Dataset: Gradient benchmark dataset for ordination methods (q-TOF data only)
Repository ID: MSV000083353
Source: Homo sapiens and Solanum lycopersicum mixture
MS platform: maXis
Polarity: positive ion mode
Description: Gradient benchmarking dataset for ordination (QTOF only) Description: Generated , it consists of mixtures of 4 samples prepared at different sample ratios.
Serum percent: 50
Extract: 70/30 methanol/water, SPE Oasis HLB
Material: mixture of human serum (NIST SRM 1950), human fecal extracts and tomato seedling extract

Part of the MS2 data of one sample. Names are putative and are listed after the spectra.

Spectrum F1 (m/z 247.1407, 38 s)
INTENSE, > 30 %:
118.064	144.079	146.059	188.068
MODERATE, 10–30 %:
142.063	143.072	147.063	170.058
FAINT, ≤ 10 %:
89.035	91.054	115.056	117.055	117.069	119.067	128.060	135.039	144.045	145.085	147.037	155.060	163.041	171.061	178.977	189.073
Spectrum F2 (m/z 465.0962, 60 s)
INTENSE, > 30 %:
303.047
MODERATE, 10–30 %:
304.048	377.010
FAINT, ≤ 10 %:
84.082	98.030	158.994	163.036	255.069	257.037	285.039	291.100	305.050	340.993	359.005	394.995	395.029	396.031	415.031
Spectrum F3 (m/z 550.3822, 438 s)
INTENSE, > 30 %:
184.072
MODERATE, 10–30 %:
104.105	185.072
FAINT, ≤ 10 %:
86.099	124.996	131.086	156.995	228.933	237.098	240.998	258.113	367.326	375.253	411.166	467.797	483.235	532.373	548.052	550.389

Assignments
F1 (247.1407): Ion formula C14H19N2O2+; adduct and structure open. Likely class: Carboxylic acids and derivatives.
Peaks:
188.068 C11H10NO2+ loss of C3H9N
170.058 C11H8NO+ loss of C3H11NO
146.059 C9H8NO+ loss of C5H11NO
144.079 C10H10N+ loss of C4H9NO2
142.063 C10H8N+ loss of C4H11NO2
118.064 C8H8N+ loss of C6H11NO2
117.069 C9H9+ loss of C5H10N2O2
115.056 C9H7+ loss of C5H12N2O2
91.054 C7H7+ loss of C7H12N2O2
F2 (465.0962): Ion formula C21H21O12+; adduct and structure open. Likely class: Flavonoids.
Peaks:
377.010 C16H9O11+ loss of C5H12O
303.047 C15H11O7+ loss of C6H10O5
F3 (550.3822): [M+H]+ of LPC 20:1, C28H56NO7P. Confidence 0.98.
Peaks:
550.389 C28H57NO7P+ precursor
532.373 C28H55NO6P+ loss of H2O
184.072 C5H15NO4P+
131.086 C10H11+
104.105 C5H14NO+
